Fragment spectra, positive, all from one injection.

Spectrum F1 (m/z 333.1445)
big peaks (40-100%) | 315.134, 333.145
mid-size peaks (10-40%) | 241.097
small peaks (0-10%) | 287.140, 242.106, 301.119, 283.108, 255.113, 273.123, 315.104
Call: Ion formula C17H21N2O5+; adduct and structure open. Estimated probability 1.00. Retention time: 5.1 min.
Peak assignments: 241.097 C14H13N2O2+ loss of C3H8O3; 255.113 C15H15N2O2+ loss of C2H6O3; 283.108 C16H15N2O3+ loss of CH6O2; 287.140 C16H19N2O3+ loss of CH2O2; 301.119 C16H17N2O4+ loss of CH4O; 315.134 C17H19N2O4+ loss of H2O; 333.145 C17H21N2O5+ precursor

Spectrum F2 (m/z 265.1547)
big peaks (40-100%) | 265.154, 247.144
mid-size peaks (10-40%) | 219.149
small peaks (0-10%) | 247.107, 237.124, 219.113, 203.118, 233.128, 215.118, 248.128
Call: Ion formula C14H21N2O3+; adduct and structure open. Estimated probability 1.00. Retention time: 5.2 min.
Peak assignments: 203.118 C12H15N2O+ loss of C2H6O2; 219.113 C12H15N2O2+ loss of C2H6O; 219.149 C13H19N2O+ loss of CH2O2; 237.124 C12H17N2O3+ loss of C2H4; 247.144 C14H19N2O2+ loss of H2O; 265.154 C14H21N2O3+ precursor

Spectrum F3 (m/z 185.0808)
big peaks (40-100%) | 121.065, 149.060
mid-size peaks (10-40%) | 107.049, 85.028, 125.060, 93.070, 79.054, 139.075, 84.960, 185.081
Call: Ion formula C9H13O4+; adduct and structure open. Estimated probability 1.00. Retention time: 5.2 min.
Peak assignments: 79.054 C6H7+ loss of C3H6O4; 85.028 C4H5O2+ loss of C5H8O2; 93.070 C7H9+ loss of C2H4O4; 107.049 C7H7O+ loss of C2H6O3; 121.065 C8H9O+ loss of CH2O2 + H2O; 125.060 C7H9O2+ loss of C2H4O2; 139.075 C8H11O2+ loss of CH2O2; 149.060 C9H9O2+ loss of 2 H2O; 185.081 C9H13O4+ precursor

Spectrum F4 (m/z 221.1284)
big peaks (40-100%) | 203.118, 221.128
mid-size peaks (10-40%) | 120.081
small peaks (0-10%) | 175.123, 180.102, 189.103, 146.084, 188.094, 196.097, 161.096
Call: C12H17N2O2+; most likely C12H16N2O2 as [M+H]+. No structure assigned. Estimated probability 0.78. Retention time: 5.2 min.
Peak assignments: 120.081 C8H10N+ loss of C4H7NO2; 175.123 C11H15N2+ loss of CH2O2; 180.102 C10H14NO2+ loss of C2H3N; 189.103 C11H13N2O+ loss of CH4O; 203.118 C12H15N2O+ loss of H2O; 221.128 C12H17N2O2+ precursor

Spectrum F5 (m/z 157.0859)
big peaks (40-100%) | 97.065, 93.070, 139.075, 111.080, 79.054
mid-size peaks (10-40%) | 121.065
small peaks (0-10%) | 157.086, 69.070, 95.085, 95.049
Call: C8H13O3+; most likely C8H12O3 as [M+H]+. No structure assigned. Estimated probability 0.90. Retention time: 5.2 min.
Peak assignments: 69.070 C5H9+ loss of C3H4O3; 79.054 C6H7+ loss of C2H6O3; 93.070 C7H9+ loss of CH2O2 + H2O; 95.049 C6H7O+ loss of C2H6O2; 95.085 C7H11+ loss of CH2O3; 97.065 C6H9O+ loss of C2H4O2; 111.080 C7H11O+ loss of CH2O2; 121.065 C8H9O+ loss of 2 H2O; 139.075 C8H11O2+ loss of H2O; 157.086 C8H13O3+ precursor
Candidates for C8H12O3 [M+H]+, with the chance of each: 4-(3-oxobutyl)oxolan-2-one, CC(=O)CCC1COC(=O)C1 (14%); 5-(3-oxobutyl)oxolan-2-one, CC(=O)CCC1CCC(=O)O1 (7%); 5,5-dimethyl-3,3a,6,6a-tetrahydrofuro[3,2-b]furan-2-one, CC1(C)CC2OC(=O)CC2O1 (6%); not listed (73%)

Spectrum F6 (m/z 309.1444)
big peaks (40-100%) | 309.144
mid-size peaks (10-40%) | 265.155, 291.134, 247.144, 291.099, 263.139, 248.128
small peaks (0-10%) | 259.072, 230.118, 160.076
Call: Ion formula C15H21N2O5+; adduct and structure open. Estimated probability 1.00. Retention time: 5.2 min.
Peak assignments: 160.076 C10H10NO+ loss of C5H11NO4; 230.118 C14H16NO2+ loss of CH5NO3; 247.144 C14H19N2O2+ loss of CH2O3; 248.128 C14H18NO3+ loss of CH3NO2; 263.139 C14H19N2O3+ loss of CH2O2; 265.155 C14H21N2O3+ loss of CO2; 291.134 C15H19N2O4+ loss of H2O; 309.144 C15H21N2O5+ precursor

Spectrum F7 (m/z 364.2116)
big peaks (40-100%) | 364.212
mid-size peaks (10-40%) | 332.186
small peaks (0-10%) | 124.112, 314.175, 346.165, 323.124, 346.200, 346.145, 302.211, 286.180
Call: C20H30NO5+; most likely C20H29NO5 as [M+H]+. No structure assigned. Estimated probability 0.79. Retention time: 5.3 min.
Peak assignments: 124.112 C8H14N+; 286.180 C18H24NO2+ loss of C2H6O3; 302.211 C19H28NO2+ loss of CH2O3; 314.175 C19H24NO3+ loss of CH6O2; 332.186 C19H26NO4+ loss of CH4O; 346.200 C20H28NO4+ loss of H2O; 364.212 C20H30NO5+ precursor

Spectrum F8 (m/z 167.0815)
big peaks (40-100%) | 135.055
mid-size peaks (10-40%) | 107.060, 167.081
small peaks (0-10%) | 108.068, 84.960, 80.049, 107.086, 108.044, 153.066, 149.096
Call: C8H11N2O2+; most likely C8H10N2O2 as [M+H]+. No structure assigned. Estimated probability 0.99. Retention time: 5.3 min.
Peak assignments: 80.049 C5H6N+ loss of C3H5NO2; 107.060 C6H7N2+ loss of C2H4O2; 135.055 C7H7N2O+ loss of CH4O; 167.081 C8H11N2O2+ precursor

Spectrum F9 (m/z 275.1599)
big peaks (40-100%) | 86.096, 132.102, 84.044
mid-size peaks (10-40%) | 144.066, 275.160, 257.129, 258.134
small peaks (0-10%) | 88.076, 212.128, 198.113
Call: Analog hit: gamma-Glutamylleucine | CC(C)CC(NC(=O)CCC(N)C(=O)O)C(=O)O | [M+H]+ | delta +14.0157 | +CH2. (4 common, 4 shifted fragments) That gives C12H22N2O5 ([M+H]+). Most simply one more CH2 (methylated form or homolog), position undetermined. The scaffold is a hypothesis. Retention time: 5.3 min.
Peak assignments: 84.044 C4H6NO+ loss of C8H17NO4; 86.096 C5H12N+ loss of C7H11NO5; 132.102 C6H14NO2+ loss of C6H9NO3; 144.066 C6H10NO3+ loss of C6H13NO2; 198.113 C10H16NO3+ loss of C2H7NO2; 212.128 C11H18NO3+ loss of CH5NO2; 258.134 C12H20NO5+ loss of NH3; 275.160 C12H23N2O5+ precursor

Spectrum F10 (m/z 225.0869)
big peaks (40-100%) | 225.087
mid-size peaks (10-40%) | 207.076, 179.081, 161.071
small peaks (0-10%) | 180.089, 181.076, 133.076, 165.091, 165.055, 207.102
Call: C10H13N2O4+; most likely C10H12N2O4 as [M+H]+. No structure assigned. Estimated probability 0.90. Retention time: 5.3 min.
Peak assignments: 133.076 C8H9N2+ loss of C2H4O4; 161.071 C9H9N2O+ loss of CH2O2 + H2O; 165.055 C9H9O3+ loss of CH4N2O; 179.081 C9H11N2O2+ loss of CH2O2; 180.089 C9H12N2O2+•; 207.076 C10H11N2O3+ loss of H2O; 225.087 C10H13N2O4+ precursor

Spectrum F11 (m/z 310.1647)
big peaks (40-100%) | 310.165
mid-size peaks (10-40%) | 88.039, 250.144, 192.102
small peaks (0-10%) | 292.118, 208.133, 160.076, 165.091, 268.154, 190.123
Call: Ion formula C16H24NO5+; adduct and structure open. Estimated probability 1.00. Retention time: 5.4 min.
Peak assignments: 88.039 C3H6NO2+; 160.076 C10H10NO+ loss of C6H14O4; 165.091 C10H13O2+ loss of C6H11NO3; 190.123 C12H16NO+ loss of C4H8O4; 192.102 C11H14NO2+ loss of C5H10O3; 208.133 C12H18NO2+ loss of C4H6O3; 250.144 C14H20NO3+ loss of C2H4O2; 268.154 C14H22NO4+ loss of C2H2O; 310.165 C16H24NO5+ precursor

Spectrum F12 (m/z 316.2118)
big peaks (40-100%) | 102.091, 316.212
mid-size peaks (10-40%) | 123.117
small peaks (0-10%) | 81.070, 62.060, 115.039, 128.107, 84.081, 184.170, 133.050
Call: C16H30NO5+; most likely C16H29NO5 as [M+H]+. No structure assigned. Class: Fatty Acyls. Estimated probability 0.91. Retention time: 5.4 min.
Peak assignments: 62.060 C2H8NO+; 81.070 C6H9+; 102.091 C5H12NO+; 115.039 C5H7O3+; 123.117 C9H15+ loss of C7H15NO5; 316.212 C16H30NO5+ precursor
Candidates for C16H29NO5 [M+H]+, with the chance of each: COC(=O)CCC(=O)OCCN1C(C)(C)CC(O)CC1(C)C (11%); CC1(C)CC(OC(=O)CCCC(=O)O)CC(C)(C)N1CCO (in silico) (3%); COC(=O)CCC(=O)OC1CC(C)(C)N(CCO)C(C)(C)C1 (in silico) (3%); not listed (83%)

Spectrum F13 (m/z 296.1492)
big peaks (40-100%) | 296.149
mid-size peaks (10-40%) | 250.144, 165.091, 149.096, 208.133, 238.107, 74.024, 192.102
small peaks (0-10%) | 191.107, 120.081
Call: C15H22NO5+; most likely C15H21NO5 as [M+H]+. No structure assigned. Estimated probability 0.87. Retention time: 5.4 min.
Peak assignments: 74.024 C2H4NO2+; 120.081 C8H10N+ loss of C7H12O5; 149.096 C10H13O+ loss of C5H9NO4; 165.091 C10H13O2+ loss of C5H9NO3; 191.107 C12H15O2+ loss of C3H7NO3; 192.102 C11H14NO2+ loss of C4H8O3; 208.133 C12H18NO2+ loss of C3H4O3; 238.107 C12H16NO4+ loss of C3H6O; 250.144 C14H20NO3+ loss of CH2O2; 296.149 C15H22NO5+ precursor

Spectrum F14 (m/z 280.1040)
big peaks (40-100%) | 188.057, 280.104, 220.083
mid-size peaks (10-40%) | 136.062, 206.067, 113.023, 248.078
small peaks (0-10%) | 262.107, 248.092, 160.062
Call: C11H14N5O4+; most likely C11H13N5O4 as [M+H]+. No structure assigned. Class: Carboxylic acids and derivatives. Estimated probability 0.97. Retention time: 5.4 min.
Peak assignments: 113.023 C5H5O3+ loss of C6H9N5O; 136.062 C5H6N5+ loss of C6H8O4; 188.057 C8H6N5O+ loss of C3H8O3; 206.067 C8H8N5O2+ loss of C3H6O2; 220.083 C9H10N5O2+ loss of C2H4O2; 248.078 C10H10N5O3+ loss of CH4O; 280.104 C11H14N5O4+ precursor
Candidates for C11H13N5O4 [M+H]+, with the chance of each: COC(=O)CC(Nc1ncnc2nc[nH]c12)C(=O)OC (in silico) (17%); not listed (83%)

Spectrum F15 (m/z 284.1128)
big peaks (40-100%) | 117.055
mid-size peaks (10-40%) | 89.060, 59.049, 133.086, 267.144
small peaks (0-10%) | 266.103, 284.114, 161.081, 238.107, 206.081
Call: Ion formula C13H18NO6+; adduct and structure open. Estimated probability 0.98. Retention time: 5.5 min.
Peak assignments: 59.049 C3H7O+; 89.060 C4H9O2+ loss of C9H9NO4; 117.055 C5H9O3+ loss of C8H9NO3; 133.086 C6H13O3+ loss of C7H5NO3; 161.081 C7H13O4+ loss of C6H5NO2; 266.103 C13H16NO5+ loss of H2O; 284.114 C13H18NO6+ precursor

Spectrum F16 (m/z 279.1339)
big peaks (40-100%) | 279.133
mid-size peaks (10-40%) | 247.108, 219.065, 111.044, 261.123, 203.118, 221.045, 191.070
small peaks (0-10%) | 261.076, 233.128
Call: Best ion formula, uncertain: C14H19N2O4+. Estimated probability 0.88. Retention time: 5.5 min.
Peak assignments: 111.044 C6H7O2+ loss of C8H12N2O2; 191.070 C11H11O3+ loss of C3H8N2O; 203.118 C12H15N2O+ loss of C2H4O3; 219.065 C12H11O4+ loss of C2H8N2; 233.128 C13H17N2O2+ loss of CH2O2; 247.108 C13H15N2O3+ loss of CH4O; 261.123 C14H17N2O3+ loss of H2O; 279.133 C14H19N2O4+ precursor

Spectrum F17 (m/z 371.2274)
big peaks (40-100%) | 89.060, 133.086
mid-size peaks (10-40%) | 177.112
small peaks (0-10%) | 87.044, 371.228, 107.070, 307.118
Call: Ion formula C16H35O9+; adduct and structure open. Class: Organooxygen compounds. Estimated probability 0.99. Retention time: 5.5 min.
Peak assignments: 87.044 C4H7O2+; 89.060 C4H9O2+; 133.086 C6H13O3+; 177.112 C8H17O4+ loss of C8H18O5; 371.228 C16H35O9+ precursor

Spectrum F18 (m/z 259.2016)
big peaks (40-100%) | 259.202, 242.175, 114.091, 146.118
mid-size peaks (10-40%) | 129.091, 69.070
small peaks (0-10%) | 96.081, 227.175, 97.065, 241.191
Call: C13H27N2O3+; most likely C13H26N2O3 as [M+H]+. No structure assigned. Class: Fatty Acyls. Estimated probability 0.97. Retention time: 5.5 min.
Peak assignments: 69.070 C5H9+ loss of C8H18N2O3; 96.081 C6H10N+ loss of C7H17NO3; 97.065 C6H9O+ loss of C7H18N2O2; 114.091 C6H12NO+ loss of C7H15NO2; 129.091 C7H13O2+ loss of C6H14N2O; 146.118 C7H16NO2+ loss of C6H11NO; 227.175 C12H23N2O2+ loss of CH4O; 241.191 C13H25N2O2+ loss of H2O; 242.175 C13H24NO3+ loss of NH3; 259.202 C13H27N2O3+ precursor
Candidates for C13H26N2O3 [M+H]+, with the chance of each: methyl 6-(6-aminohexanoylamino)hexanoate, COC(=O)CCCCCNC(=O)CCCCCN (in silico) (21%); not listed (79%)

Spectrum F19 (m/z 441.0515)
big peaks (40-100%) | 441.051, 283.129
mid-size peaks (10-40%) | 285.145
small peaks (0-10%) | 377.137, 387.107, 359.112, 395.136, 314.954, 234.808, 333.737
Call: No annotation. Retention time: 5.5 min.

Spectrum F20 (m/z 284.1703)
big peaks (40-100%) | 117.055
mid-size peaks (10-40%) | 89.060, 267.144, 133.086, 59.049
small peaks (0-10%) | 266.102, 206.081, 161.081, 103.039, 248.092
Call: C11H26NO7+; most likely C11H22O7 as [M+NH4]+. No structure assigned. Class: Carboxylic acids and derivatives. Estimated probability 0.98. Retention time: 5.5 min.
Peak assignments: 59.049 C3H7O+; 89.060 C4H9O2+ loss of C7H17NO5; 117.055 C5H9O3+ loss of C6H17NO4; 133.086 C6H13O3+ loss of C5H13NO4; 267.144 C11H23O7+ loss of NH3
Candidates for C11H22O7 [M+NH4]+, with the chance of each: COC(=O)COCCOCCOCCOCCO (19%); not listed (81%)

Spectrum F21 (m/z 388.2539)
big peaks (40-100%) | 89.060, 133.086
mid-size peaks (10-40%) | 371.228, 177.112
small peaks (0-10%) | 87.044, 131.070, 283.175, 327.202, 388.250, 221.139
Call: C16H34O9, seen as [M+NH4]+; assigned to Octaethylene glycol, OCCOCCOCCOCCOCCOCCOCCOCCO. Class: Organooxygen compounds. Estimated probability 0.91. Retention time: 5.5 min.
Peak assignments: 89.060 C4H9O2+ (*CCOCCO); 133.086 C6H13O3+ (*CCOCCOCCO); 177.112 C8H17O4+ (*CCOCCOCCOCCO); 371.228 C16H35O9+ loss of NH3; 388.250 C16H38NO9+ precursor
Candidates for C16H34O9 [M+NH4]+, with the chance of each: Octaethylene glycol, OCCOCCOCCOCCOCCOCCOCCOCCO (91%); not listed (9%)

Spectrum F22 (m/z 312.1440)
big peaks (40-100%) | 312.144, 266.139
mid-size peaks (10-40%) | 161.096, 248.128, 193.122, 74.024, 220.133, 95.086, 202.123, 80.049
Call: Level 2: 3-Pyrrolidineacetic acid, 2-carboxy-4-[(1Z,3E,5R)-5-carboxy-1-methyl-1,3-hexadien-1-yl]-, (2S,3S,4S)- | C15H21NO6 | [M+H]+ | CC(=CC=CC(C)C(=O)O)C1CNC(C(=O)O)C1CC(=O)O. Belongs to Carboxylic acids and derivatives. Retention time: 5.5 min.
Peak assignments: 74.024 C2H4NO2+; 80.049 C5H6N+; 95.086 C7H11+; 161.096 C11H13O+ loss of C4H9NO5; 193.122 C12H17O2+ loss of C3H5NO4; 202.123 C13H16NO+ loss of C2H6O5; 220.133 C13H18NO2+ loss of C2H4O4; 248.128 C14H18NO3+ loss of CH2O2 + H2O; 266.139 C14H20NO4+ loss of CH2O2; 312.144 C15H22NO6+ precursor

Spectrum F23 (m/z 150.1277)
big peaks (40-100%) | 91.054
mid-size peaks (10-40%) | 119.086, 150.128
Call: Ion formula C10H16N+; adduct and structure open. Class: Benzene and substituted derivatives. Estimated probability 1.00. Retention time: 5.5 min.
Peak assignments: 91.054 C7H7+ loss of C3H9N; 119.086 C9H11+ loss of CH5N; 150.128 C10H16N+ precursor

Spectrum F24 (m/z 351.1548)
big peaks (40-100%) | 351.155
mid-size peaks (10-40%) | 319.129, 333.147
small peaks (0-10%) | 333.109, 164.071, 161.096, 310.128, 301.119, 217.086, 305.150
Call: Ion formula C17H23N2O6+; adduct and structure open. Estimated probability 1.00. Retention time: 5.5 min.
Peak assignments: 161.096 C11H13O+ loss of C6H10N2O5; 164.071 C9H10NO2+ loss of C8H13NO4; 217.086 C13H13O3+ loss of C4H10N2O3; 301.119 C16H17N2O4+ loss of CH6O2; 305.150 C16H21N2O4+ loss of CH2O2; 310.128 C15H20NO6+ loss of C2H3N; 319.129 C16H19N2O5+ loss of CH4O; 351.155 C17H23N2O6+ precursor

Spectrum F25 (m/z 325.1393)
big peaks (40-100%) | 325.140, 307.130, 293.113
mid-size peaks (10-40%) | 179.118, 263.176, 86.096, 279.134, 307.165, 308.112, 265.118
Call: Ion formula C15H21N2O6+; adduct and structure open. Estimated probability 0.95. Retention time: 5.6 min.
Peak assignments: 86.096 C5H12N+; 179.118 C10H15N2O+ loss of C5H6O5; 265.118 C13H17N2O4+ loss of C2H4O2; 279.134 C14H19N2O4+ loss of CH2O2; 293.113 C14H17N2O5+ loss of CH4O; 307.130 C15H19N2O5+ loss of H2O; 308.112 C15H18NO6+ loss of NH3; 325.140 C15H21N2O6+ precursor
Candidates for C15H20N2O6 [M+H]+, with the chance of each: CCC(C)C(N=CC=C1C=C(C(=O)O)NC(C(=O)O)C1)C(=O)O (6%); CC12C(=O)N(C(CCC(N)=O)C(=O)O)C(=O)C1(C)C1CCC2O1 (5%); CC(C)CC(N=CC=C1C=C(C(=O)O)NC(C(=O)O)C1)C(=O)O (4%); not listed (85%)

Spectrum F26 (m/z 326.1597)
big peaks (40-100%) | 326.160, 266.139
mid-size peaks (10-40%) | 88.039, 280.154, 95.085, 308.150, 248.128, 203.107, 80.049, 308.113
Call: C16H24NO6+; most likely C16H23NO6 as [M+H]+. No structure assigned. Class: Carboxylic acids and derivatives. Estimated probability 0.93. Retention time: 5.6 min.
Peak assignments: 80.049 C5H6N+; 88.039 C3H6NO2+; 95.085 C7H11+; 203.107 C13H15O2+ loss of C3H9NO4; 248.128 C14H18NO3+ loss of C2H6O3; 266.139 C14H20NO4+ loss of C2H4O2; 280.154 C15H22NO4+ loss of CH2O2; 308.150 C16H22NO5+ loss of H2O; 326.160 C16H24NO6+ precursor

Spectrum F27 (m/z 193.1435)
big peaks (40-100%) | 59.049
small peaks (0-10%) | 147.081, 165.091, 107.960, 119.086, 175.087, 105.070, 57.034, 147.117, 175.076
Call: C9H21O4+; most likely C9H20O4 as [M+H]+. No structure assigned. Class: Organooxygen compounds. Estimated probability 0.96. Retention time: 5.6 min.
Peak assignments: 57.034 C3H5O+ loss of C6H16O3; 59.049 C3H7O+ loss of C6H14O3; 105.070 C8H9+ loss of CH12O4
Candidates for C9H20O4 [M+H]+, with the chance of each: 2-[2-(2-hydroxypropoxy)propoxy]propan-1-ol, CC(O)COC(C)COC(C)CO (33%); 3-[3-(3-hydroxypropoxy)propoxy]propan-1-ol, OCCCOCCCOCCCO (7%); not listed (60%)

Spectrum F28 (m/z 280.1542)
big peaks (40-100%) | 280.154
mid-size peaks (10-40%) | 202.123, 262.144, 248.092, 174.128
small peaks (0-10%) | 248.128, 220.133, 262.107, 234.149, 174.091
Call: Ion formula C15H22NO4+; adduct and structure open. Estimated probability 1.00. Retention time: 5.6 min.
Peak assignments: 174.091 C11H12NO+ loss of C4H10O3; 174.128 C12H16N+ loss of C3H6O4; 202.123 C13H16NO+ loss of C2H6O3; 220.133 C13H18NO2+ loss of C2H4O2; 234.149 C14H20NO2+ loss of CH2O2; 248.128 C14H18NO3+ loss of CH4O; 262.144 C15H20NO3+ loss of H2O; 280.154 C15H22NO4+ precursor

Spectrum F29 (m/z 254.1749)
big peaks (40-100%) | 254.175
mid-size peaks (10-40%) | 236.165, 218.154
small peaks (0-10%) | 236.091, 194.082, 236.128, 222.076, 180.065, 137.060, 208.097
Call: Ion formula C14H24NO3+; adduct and structure open. Estimated probability 0.99. Retention time: 5.7 min.
Peak assignments: 137.060 C8H9O2+ loss of C6H15NO; 218.154 C14H20NO+ loss of 2 H2O; 236.165 C14H22NO2+ loss of H2O; 254.175 C14H24NO3+ precursor

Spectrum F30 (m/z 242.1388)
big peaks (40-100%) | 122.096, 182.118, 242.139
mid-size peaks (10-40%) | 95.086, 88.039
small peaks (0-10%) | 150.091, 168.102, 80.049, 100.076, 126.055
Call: Ion formula C12H20NO4+; adduct and structure open. Class: Carboxylic acids and derivatives. Estimated probability 1.00. Retention time: 5.7 min.
Peak assignments: 80.049 C5H6N+ loss of C7H14O4; 88.039 C3H6NO2+ loss of C9H14O2; 95.086 C7H11+ loss of C5H9NO4; 100.076 C5H10NO+ loss of C7H10O3; 122.096 C8H12N+ loss of C4H8O4; 150.091 C9H12NO+ loss of C3H8O3; 168.102 C9H14NO2+ loss of C3H6O2; 182.118 C10H16NO2+ loss of C2H4O2; 242.139 C12H20NO4+ precursor

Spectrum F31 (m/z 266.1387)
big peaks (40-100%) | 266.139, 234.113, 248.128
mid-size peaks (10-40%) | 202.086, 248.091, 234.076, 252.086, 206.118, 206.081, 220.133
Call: Ion formula C14H20NO4+; adduct and structure open. Estimated probability 1.00. Retention time: 5.7 min.
Peak assignments: 202.086 C12H12NO2+ loss of C2H8O2; 206.081 C11H12NO3+ loss of C3H8O; 206.118 C12H16NO2+ loss of C2H4O2; 220.133 C13H18NO2+ loss of CH2O2; 234.113 C13H16NO3+ loss of CH4O; 248.128 C14H18NO3+ loss of H2O; 266.139 C14H20NO4+ precursor

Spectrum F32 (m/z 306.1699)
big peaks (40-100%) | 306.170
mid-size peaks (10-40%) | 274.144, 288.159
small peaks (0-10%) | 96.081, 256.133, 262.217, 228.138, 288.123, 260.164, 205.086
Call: C17H24NO4+; most likely C17H23NO4 as [M+H]+. No structure assigned. Estimated probability 0.88. Retention time: 5.8 min.
Peak assignments: 96.081 C6H10N+; 205.086 C12H13O3+ loss of C5H11NO; 228.138 C15H18NO+ loss of C2H6O3; 256.133 C16H18NO2+ loss of CH6O2; 260.164 C16H22NO2+ loss of CH2O2; 274.144 C16H20NO3+ loss of CH4O; 288.159 C17H22NO3+ loss of H2O; 306.170 C17H24NO4+ precursor
Candidates for C17H23NO4 [M+H]+, with the chance of each: COC1CC=C2CCN3CCCC4(O)COC(=O)C=C4C23C1 (21%); COC1CC=C2CCN3CCCC4(CO)OC(=O)C=C4C23C1 (6%); CCC1=CC2CC3(OC(=O)C=C13)C1CCC(C(OC)OC)N21 (4%); COC(=O)CCC1CC2=CC(=O)OC23CC1N1CCCCC13 (in silico) (3%); not listed (66%)

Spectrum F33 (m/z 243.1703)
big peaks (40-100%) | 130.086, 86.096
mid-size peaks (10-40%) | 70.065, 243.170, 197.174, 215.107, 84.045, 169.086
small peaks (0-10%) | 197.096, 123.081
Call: C12H23N2O3+; most likely C12H22N2O3 as [M+H]+. No structure assigned. Class: Carboxylic acids and derivatives. Estimated probability 0.94. Retention time: 5.8 min.
Peak assignments: 70.065 C4H8N+ loss of C8H15NO3; 84.045 C4H6NO+ loss of C8H17NO2; 86.096 C5H12N+ loss of C7H11NO3; 123.081 C8H11O+ loss of C4H12N2O2; 130.086 C6H12NO2+ loss of C6H11NO; 169.086 C9H13O3+ loss of C3H10N2; 243.170 C12H23N2O3+ precursor

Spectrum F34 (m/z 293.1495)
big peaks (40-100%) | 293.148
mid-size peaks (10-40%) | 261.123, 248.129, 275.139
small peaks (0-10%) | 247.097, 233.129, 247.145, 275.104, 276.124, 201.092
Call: Best ion formula, uncertain: C15H21N2O4+. Estimated probability 0.82. Retention time: 5.8 min.
Peak assignments: 201.092 C13H13O2+ loss of C2H8N2O2; 233.129 C13H17N2O2+ loss of C2H4O2; 247.097 C14H15O4+ loss of CH6N2; 247.145 C14H19N2O2+ loss of CH2O2; 248.129 C14H18NO3+ loss of CH3NO; 261.123 C14H17N2O3+ loss of CH4O; 275.139 C15H19N2O3+ loss of H2O; 276.124 C15H18NO4+ loss of NH3; 293.148 C15H21N2O4+ precursor

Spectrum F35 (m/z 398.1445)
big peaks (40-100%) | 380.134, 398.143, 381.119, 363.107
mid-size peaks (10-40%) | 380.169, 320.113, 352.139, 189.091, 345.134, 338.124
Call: Ion formula C18H24NO9+; adduct and structure open. Estimated probability 0.96. Retention time: 5.8 min.
Peak assignments: 189.091 C12H13O2+; 320.113 C16H18NO6+ loss of C2H6O3; 338.124 C16H20NO7+ loss of C2H4O2; 352.139 C17H22NO7+ loss of CH2O2; 363.107 C18H19O8+ loss of H2O + NH3; 380.134 C18H22NO8+ loss of H2O; 381.119 C18H21O9+ loss of NH3; 398.143 C18H24NO9+ precursor

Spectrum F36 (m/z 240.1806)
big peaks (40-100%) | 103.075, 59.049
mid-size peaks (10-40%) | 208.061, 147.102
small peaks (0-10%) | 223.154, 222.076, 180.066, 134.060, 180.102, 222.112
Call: C10H22O5, seen as [M+NH4]+; assigned to Tetraglyme, COCCOCCOCCOCCOC. Class: Organooxygen compounds. Estimated probability 0.91. Retention time: 5.9 min.
Peak assignments: 59.049 C3H7O+ loss of C7H19NO4; 103.075 C5H11O2+ (*CCOCCOC); 147.102 C7H15O3+ (*CCOCCOCCOC); 223.154 C10H23O5+ loss of NH3
Candidates for C10H22O5 [M+NH4]+, with the chance of each: Tetraglyme, COCCOCCOCCOCCOC (91%); not listed (9%)

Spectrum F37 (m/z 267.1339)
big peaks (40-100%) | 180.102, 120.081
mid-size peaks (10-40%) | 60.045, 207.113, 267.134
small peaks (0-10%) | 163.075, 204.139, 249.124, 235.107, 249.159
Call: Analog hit: 3-hydroxypentanoyl phenylalanine | CCC(O)CC(=O)NC(Cc1ccccc1)C(=O)O | [M+H]+ | delta +0.9952 | +N -CH. (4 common, 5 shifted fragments) So [M+H]+ of C13H18N2O4. The formula is firmer than the structure. Retention time: 5.9 min.
Peak assignments: 60.045 C2H6NO+; 120.081 C8H10N+ loss of C5H9NO4; 163.075 C10H11O2+ loss of C3H8N2O2; 180.102 C10H14NO2+ loss of C3H5NO2; 207.113 C11H15N2O2+ loss of C2H4O2; 235.107 C12H15N2O3+ loss of CH4O; 267.134 C13H19N2O4+ precursor

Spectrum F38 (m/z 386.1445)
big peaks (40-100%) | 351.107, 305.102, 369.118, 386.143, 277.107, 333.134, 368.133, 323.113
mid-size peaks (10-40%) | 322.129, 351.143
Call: Ion formula C17H24NO9+; adduct and structure open. Estimated probability 0.99. Retention time: 5.9 min.
Peak assignments: 277.107 C15H17O5+ loss of C2H7NO4; 305.102 C16H17O6+ loss of CH7NO3; 322.129 C16H20NO6+ loss of CH2O2 + H2O; 323.113 C16H19O7+ loss of CH5NO2; 351.107 C17H19O8+ loss of H2O + NH3; 368.133 C17H22NO8+ loss of H2O; 369.118 C17H21O9+ loss of NH3; 386.143 C17H24NO9+ precursor

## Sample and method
Listed for the study as a whole: Synechococcus, environmental samples
Acquired on: Q Exactive
Preparation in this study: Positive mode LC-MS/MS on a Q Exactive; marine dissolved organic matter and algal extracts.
Sample metadata: method: positive mode MS/MS, Q Exactive
Dataset: DOM Interlab-LCMS 2021 - lab22
Repository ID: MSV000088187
